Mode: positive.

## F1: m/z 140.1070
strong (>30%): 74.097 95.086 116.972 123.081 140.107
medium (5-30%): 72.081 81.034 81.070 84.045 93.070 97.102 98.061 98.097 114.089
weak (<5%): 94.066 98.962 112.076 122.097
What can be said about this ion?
Ion formula C8H14NO+; adduct and structure open. (p = 0.98). RT = 15.7 min.
Peaks: 72.081 C4H10N+; 74.097 C4H12N+; 81.034 C5H5O+; 81.070 C6H9+; 84.045 C4H6NO+; 93.070 C7H9+; 95.086 C7H11+; 97.102 C7H13+; 98.061 C5H8NO+; 98.097 C6H12N+; 112.076 C6H10NO+; 122.097 C8H12N+; 123.081 C8H11O+; 140.107 precursor

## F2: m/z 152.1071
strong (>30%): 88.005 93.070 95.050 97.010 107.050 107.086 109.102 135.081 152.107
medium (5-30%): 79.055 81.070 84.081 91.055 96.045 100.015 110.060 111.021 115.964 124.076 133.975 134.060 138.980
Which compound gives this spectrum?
Ion formula C9H14NO+; adduct and structure open. (p = 0.97). RT = 15.7 min.
Peaks: 79.055 C6H7+; 81.070 C6H9+; 84.081 C5H10N+; 91.055 C7H7+; 93.070 C7H9+; 95.050 C6H7O+; 96.045 C5H6NO+; 107.050 C7H7O+; 107.086 C8H11+; 109.102 C8H13+; 110.060 C6H8NO+; 124.076 C7H10NO+; 135.081 C9H11O+; 152.107 precursor

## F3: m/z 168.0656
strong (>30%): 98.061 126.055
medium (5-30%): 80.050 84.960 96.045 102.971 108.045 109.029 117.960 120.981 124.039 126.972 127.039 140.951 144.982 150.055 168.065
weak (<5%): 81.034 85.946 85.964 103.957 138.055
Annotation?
Ion formula C8H10NO3+; adduct and structure open. (p = 0.99). RT = 15.8 min.
Peaks: 80.050 C5H6N+; 81.034 C5H5O+; 96.045 C5H6NO+; 98.061 C5H8NO+; 108.045 C6H6NO+; 109.029 C6H5O2+; 124.039 C6H6NO2+; 126.055 C6H8NO2+; 127.039 C6H7O3+; 138.055 C7H8NO2+; 150.055 C8H8NO2+; 168.065 precursor

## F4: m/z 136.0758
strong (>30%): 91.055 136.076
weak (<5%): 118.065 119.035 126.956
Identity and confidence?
Ion formula C8H10NO+; adduct and structure open. Likely class: Benzene and substituted derivatives. (p = 1.00). RT = 15.8 min.
Peaks: 91.055 C7H7+; 136.076 precursor

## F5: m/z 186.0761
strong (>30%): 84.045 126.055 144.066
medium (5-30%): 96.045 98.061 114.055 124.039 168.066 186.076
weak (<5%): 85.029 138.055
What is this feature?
Ion formula C8H12NO4+; adduct and structure open. (p = 1.00). RT = 16.0 min.
Peaks: 84.045 C4H6NO+; 96.045 C5H6NO+; 98.061 C5H8NO+; 114.055 C5H8NO2+; 124.039 C6H6NO2+; 126.055 C6H8NO2+; 138.055 C7H8NO2+; 144.066 C6H10NO3+; 168.066 C8H10NO3+; 186.076 precursor

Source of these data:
Instrument: Q Exactive
Study design: Streptomyces scabiei 87.22 was grown on three media (modified MYM, YMS and OBA) and extracted with ethyl acetate. Medium-only controls were run alongside cultures to separate strain metabolites from medium background.
Run details: extract: ethyl acetate; medium: modified MYM agar; run type: medium control
Data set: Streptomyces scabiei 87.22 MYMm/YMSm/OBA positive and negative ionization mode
Tags: plant pathogen Streptomyces scabiei
Repository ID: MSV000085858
